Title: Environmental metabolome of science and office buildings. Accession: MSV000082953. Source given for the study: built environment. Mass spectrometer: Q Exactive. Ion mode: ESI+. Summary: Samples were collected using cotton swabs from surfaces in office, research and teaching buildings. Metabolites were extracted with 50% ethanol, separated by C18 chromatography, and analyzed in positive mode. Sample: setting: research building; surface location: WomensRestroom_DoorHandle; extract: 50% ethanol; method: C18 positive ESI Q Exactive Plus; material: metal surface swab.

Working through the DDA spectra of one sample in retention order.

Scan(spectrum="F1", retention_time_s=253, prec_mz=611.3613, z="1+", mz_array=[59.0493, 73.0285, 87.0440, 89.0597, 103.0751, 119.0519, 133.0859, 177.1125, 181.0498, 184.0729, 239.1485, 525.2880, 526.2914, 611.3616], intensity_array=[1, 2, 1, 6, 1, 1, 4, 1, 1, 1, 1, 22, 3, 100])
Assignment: C27H56NaO13+; most likely C27H56O13 as [M+Na]+. No structure assigned. Class: Organooxygen compounds. Another ion of the same compound would help confirm this.
Peak formulas, by exact mass: m/z 73.0285 C3H5O2+; m/z 87.0440 C4H7O2+; m/z 89.0597 C4H9O2+; m/z 525.2880 C22H46NaO12+ loss of C5H10O; m/z 611.3616 C27H56NaO13+ (precursor)

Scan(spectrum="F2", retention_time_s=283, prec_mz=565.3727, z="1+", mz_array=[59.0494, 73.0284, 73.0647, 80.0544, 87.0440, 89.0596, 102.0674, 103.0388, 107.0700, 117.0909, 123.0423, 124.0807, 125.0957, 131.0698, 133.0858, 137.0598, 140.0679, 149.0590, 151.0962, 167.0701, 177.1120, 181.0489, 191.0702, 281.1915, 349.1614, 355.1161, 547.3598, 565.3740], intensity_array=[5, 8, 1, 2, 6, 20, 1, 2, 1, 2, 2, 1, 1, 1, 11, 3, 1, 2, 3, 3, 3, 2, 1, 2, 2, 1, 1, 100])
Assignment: Best ion formula, uncertain: C32H53O8+. Another ion of the same compound would help confirm this.
Peak formulas, by exact mass: m/z 59.0494 C3H7O+; m/z 73.0284 C3H5O2+; m/z 73.0647 C4H9O+; m/z 87.0440 C4H7O2+; m/z 103.0388 C4H7O3+; m/z 117.0909 C6H13O2+; m/z 131.0698 C6H11O3+; m/z 137.0598 C8H9O2+; m/z 149.0590 C9H9O2+; m/z 151.0962 C6H15O4+; m/z 167.0701 C9H11O3+; m/z 181.0489 C9H9O4+; m/z 191.0702 C11H11O3+; m/z 565.3740 C32H53O8+ (precursor)

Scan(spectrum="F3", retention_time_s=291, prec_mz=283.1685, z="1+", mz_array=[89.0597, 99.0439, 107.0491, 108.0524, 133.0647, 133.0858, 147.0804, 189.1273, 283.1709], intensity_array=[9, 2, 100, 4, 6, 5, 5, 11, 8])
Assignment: The ion is C19H23O2+.
Peak formulas, by exact mass: m/z 107.0491 C7H7O+; m/z 133.0647 C9H9O+; m/z 147.0804 C10H11O+; m/z 189.1273 C13H17O+ loss of C6H6O; m/z 283.1709 C19H23O2+ (precursor)
Possible structures for C19H24O3 [M+H-H2O]+ (probability): Centrolobol, Oc1ccc(CCCCC(O)CCc2ccc(O)cc2)cc1: 10%; other: 90%

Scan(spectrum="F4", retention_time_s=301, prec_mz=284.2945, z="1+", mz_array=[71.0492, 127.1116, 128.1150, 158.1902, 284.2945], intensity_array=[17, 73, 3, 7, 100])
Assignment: The ion is C18H38NO+.
Peak formulas, by exact mass: m/z 71.0492 C4H7O+; m/z 127.1116 C8H15O+; m/z 158.1902 C10H24N+; m/z 284.2945 C18H38NO+ (precursor)

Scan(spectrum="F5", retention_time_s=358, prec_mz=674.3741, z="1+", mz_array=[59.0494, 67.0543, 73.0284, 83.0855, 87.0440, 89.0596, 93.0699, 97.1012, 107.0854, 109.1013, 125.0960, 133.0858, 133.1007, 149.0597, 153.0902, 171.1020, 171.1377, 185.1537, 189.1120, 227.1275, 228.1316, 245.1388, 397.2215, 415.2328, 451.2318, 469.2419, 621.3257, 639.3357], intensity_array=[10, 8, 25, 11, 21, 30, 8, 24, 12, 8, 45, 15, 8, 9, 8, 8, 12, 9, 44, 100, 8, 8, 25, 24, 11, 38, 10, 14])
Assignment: The ion is C33H56NO13+. Another ion of the same compound would help confirm this.
Peak formulas, by exact mass: m/z 59.0494 C3H7O+; m/z 67.0543 C5H7+; m/z 73.0284 C3H5O2+; m/z 83.0855 C6H11+; m/z 87.0440 C4H7O2+; m/z 89.0596 C4H9O2+; m/z 93.0699 C7H9+; m/z 97.1012 C7H13+; m/z 107.0854 C8H11+; m/z 109.1013 C8H13+; m/z 125.0960 C8H13O+; m/z 149.0597 C9H9O2+; m/z 153.0902 C9H13O2+; m/z 171.1020 C9H15O3+; m/z 171.1377 C10H19O2+; m/z 185.1537 C11H21O2+; m/z 189.1120 C9H17O4+; m/z 227.1275 C12H19O4+; m/z 245.1388 C12H21O5+; m/z 397.2215 C21H33O7+; m/z 415.2328 C21H35O8+; m/z 451.2318 C24H35O8+; m/z 469.2419 C24H37O9+; m/z 621.3257 C33H49O11+ loss of 2 H2O + NH3; m/z 639.3357 C33H51O12+ loss of H2O + NH3

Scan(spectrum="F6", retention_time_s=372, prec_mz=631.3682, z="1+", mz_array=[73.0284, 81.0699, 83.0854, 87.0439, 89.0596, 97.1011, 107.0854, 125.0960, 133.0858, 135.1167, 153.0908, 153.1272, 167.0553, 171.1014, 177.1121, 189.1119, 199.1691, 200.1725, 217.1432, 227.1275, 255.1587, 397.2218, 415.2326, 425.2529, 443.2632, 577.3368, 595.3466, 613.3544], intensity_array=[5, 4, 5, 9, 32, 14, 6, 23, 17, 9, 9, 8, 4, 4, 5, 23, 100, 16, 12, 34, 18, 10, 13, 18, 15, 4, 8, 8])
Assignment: The ion is C32H55O12+.
Peak formulas, by exact mass: m/z 73.0284 C3H5O2+; m/z 81.0699 C6H9+; m/z 83.0854 C6H11+; m/z 87.0439 C4H7O2+; m/z 89.0596 C4H9O2+; m/z 97.1011 C7H13+; m/z 107.0854 C8H11+; m/z 125.0960 C8H13O+; m/z 135.1167 C10H15+; m/z 153.0908 C9H13O2+; m/z 153.1272 C10H17O+; m/z 189.1119 C9H17O4+; m/z 199.1691 C12H23O2+; m/z 217.1432 C11H21O4+; m/z 227.1275 C12H19O4+; m/z 255.1587 C14H23O4+; m/z 397.2218 C21H33O7+; m/z 415.2326 C21H35O8+; m/z 425.2529 C23H37O7+; m/z 443.2632 C23H39O8+; m/z 595.3466 C32H51O10+ loss of 2 H2O

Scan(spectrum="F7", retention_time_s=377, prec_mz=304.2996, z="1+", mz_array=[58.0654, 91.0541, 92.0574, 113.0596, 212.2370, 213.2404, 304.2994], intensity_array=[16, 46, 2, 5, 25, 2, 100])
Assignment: The ion is C21H38N+. Class: Benzene and substituted derivatives.
Peak formulas, by exact mass: m/z 58.0654 C3H8N+; m/z 91.0541 C7H7+; m/z 212.2370 C14H30N+ loss of C7H8; m/z 304.2994 C21H38N+ (precursor)

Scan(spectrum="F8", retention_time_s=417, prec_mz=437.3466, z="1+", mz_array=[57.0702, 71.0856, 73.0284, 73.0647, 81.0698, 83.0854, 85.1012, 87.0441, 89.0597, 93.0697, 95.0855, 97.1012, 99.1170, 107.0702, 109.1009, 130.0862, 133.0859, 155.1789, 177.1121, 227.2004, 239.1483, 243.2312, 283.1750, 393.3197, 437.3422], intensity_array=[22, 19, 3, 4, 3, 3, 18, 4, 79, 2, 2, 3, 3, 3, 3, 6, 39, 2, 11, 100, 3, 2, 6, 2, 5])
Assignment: C23H49O7+; most likely C23H48O7 as [M+H]+. No structure assigned. Class: Organooxygen compounds.
Peak formulas, by exact mass: m/z 57.0702 C4H9+; m/z 71.0856 C5H11+; m/z 85.1012 C6H13+; m/z 89.0597 C4H9O2+; m/z 227.2004 C14H27O2+; m/z 283.1750 C12H27O7+; m/z 437.3422 C23H49O7+ (precursor)
Possible structures for C23H48O7 [M+H]+ (probability): CCCCCCCCCCCOCCOCCOCCOCCOCCOCCO: 47%; other: 53%

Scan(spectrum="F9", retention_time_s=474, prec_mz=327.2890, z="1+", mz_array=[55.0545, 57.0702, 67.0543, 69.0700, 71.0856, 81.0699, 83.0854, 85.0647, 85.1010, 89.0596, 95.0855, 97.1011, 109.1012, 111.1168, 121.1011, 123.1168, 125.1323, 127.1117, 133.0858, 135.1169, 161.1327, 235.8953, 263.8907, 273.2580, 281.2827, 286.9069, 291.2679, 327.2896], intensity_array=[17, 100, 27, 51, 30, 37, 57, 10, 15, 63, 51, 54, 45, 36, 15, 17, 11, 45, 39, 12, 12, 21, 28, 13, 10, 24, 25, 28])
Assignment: The ion is C20H39O3+.
Peak formulas, by exact mass: m/z 55.0545 C4H7+; m/z 57.0702 C4H9+; m/z 67.0543 C5H7+; m/z 69.0700 C5H9+; m/z 71.0856 C5H11+; m/z 81.0699 C6H9+; m/z 83.0854 C6H11+; m/z 85.0647 C5H9O+; m/z 85.1010 C6H13+; m/z 95.0855 C7H11+; m/z 97.1011 C7H13+; m/z 109.1012 C8H13+; m/z 111.1168 C8H15+; m/z 121.1011 C9H13+; m/z 123.1168 C9H15+; m/z 125.1323 C9H17+; m/z 127.1117 C8H15O+; m/z 135.1169 C10H15+; m/z 161.1327 C12H17+; m/z 273.2580 C20H33+ loss of 3 H2O; m/z 291.2679 C20H35O+ loss of 2 H2O; m/z 327.2896 C20H39O3+ (precursor)

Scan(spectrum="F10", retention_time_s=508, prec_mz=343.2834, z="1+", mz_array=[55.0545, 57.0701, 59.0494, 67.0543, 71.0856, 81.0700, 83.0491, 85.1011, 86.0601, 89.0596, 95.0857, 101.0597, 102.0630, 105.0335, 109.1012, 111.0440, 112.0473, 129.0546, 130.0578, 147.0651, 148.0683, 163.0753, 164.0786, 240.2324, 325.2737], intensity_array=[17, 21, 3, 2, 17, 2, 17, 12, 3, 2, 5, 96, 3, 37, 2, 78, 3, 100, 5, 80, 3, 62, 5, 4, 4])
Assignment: C20H39O4+; most likely C20H38O4 as [M+H]+. No structure assigned. Class: Fatty Acyls.
Peak formulas, by exact mass: m/z 55.0545 C4H7+; m/z 57.0701 C4H9+; m/z 71.0856 C5H11+; m/z 83.0491 C5H7O+; m/z 85.1011 C6H13+; m/z 95.0857 C7H11+; m/z 101.0597 C5H9O2+; m/z 105.0335 C7H5O+; m/z 111.0440 C6H7O2+; m/z 129.0546 C6H9O3+; m/z 147.0651 C6H11O4+
Possible structures for C20H38O4 [M+H]+ (probability): 6-oxo-6-tetradecoxyhexanoic acid, CCCCCCCCCCCCCCOC(=O)CCCCC(=O)O: 45%; 6-(12-methyltridecoxy)-6-oxohexanoic acid, CC(C)CCCCCCCCCCCOC(=O)CCCCC(=O)O: 5%; other: 50%

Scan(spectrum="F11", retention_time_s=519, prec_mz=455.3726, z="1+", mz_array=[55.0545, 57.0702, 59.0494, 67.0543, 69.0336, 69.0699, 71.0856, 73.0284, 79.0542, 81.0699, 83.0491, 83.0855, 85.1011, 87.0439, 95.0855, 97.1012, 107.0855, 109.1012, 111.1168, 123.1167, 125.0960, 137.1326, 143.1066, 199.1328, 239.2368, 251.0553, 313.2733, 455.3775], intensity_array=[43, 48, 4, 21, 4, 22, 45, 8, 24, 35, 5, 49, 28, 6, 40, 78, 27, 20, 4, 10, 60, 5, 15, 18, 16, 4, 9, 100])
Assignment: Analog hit: Bis(2-ethylhexyl) nonanedioate | CCCCC(CC)COC(=O)CCCCCCCC(=O)OCC(CC)CCCC | [M+H]+ | delta +42.0106 | +C2H2O. So [M+H]+ of C27H50O5. The link is tentative.
Peak formulas, by exact mass: m/z 55.0545 C4H7+; m/z 57.0702 C4H9+; m/z 59.0494 C3H7O+; m/z 67.0543 C5H7+; m/z 69.0336 C4H5O+; m/z 69.0699 C5H9+; m/z 71.0856 C5H11+; m/z 73.0284 C3H5O2+; m/z 79.0542 C6H7+; m/z 81.0699 C6H9+; m/z 83.0491 C5H7O+; m/z 83.0855 C6H11+; m/z 87.0439 C4H7O2+; m/z 97.1012 C7H13+; m/z 107.0855 C8H11+; m/z 125.0960 C8H13O+; m/z 143.1066 C8H15O2+; m/z 455.3775 C27H51O5+ (precursor)

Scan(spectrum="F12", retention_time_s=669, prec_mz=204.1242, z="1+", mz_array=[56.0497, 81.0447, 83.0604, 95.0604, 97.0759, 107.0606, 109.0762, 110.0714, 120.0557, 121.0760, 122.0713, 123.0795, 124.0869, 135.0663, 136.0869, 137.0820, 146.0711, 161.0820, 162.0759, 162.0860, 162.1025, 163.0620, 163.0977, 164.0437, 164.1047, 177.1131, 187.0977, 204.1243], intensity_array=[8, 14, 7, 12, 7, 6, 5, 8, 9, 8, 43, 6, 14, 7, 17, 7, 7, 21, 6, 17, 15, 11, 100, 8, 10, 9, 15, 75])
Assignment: The ion is C10H14N5+.
Peak formulas, by exact mass: m/z 56.0497 C3H6N+; m/z 81.0447 C4H5N2+; m/z 83.0604 C4H7N2+; m/z 95.0604 C5H7N2+; m/z 97.0759 C5H9N2+; m/z 107.0606 C6H7N2+ loss of C4H7N3; m/z 109.0762 C6H9N2+ loss of C4H5N3; m/z 110.0714 C5H8N3+ loss of C5H6N2; m/z 120.0557 C6H6N3+ loss of C4H8N2; m/z 121.0760 C7H9N2+ loss of C3H5N3; m/z 122.0713 C6H8N3+ loss of C4H6N2; m/z 124.0869 C6H10N3+ loss of C4H4N2; m/z 135.0663 C6H7N4+ loss of C4H7N; m/z 136.0869 C7H10N3+ loss of C3H4N2; m/z 137.0820 C6H9N4+ loss of C4H5N; m/z 146.0711 C8H8N3+ loss of C2H6N2; m/z 161.0820 C8H9N4+ loss of C2H5N; m/z 162.1025 C9H12N3+ loss of CH2N2; m/z 163.0977 C8H11N4+ loss of C2H3N; m/z 187.0977 C10H11N4+ loss of NH3; m/z 204.1243 C10H14N5+ (precursor)
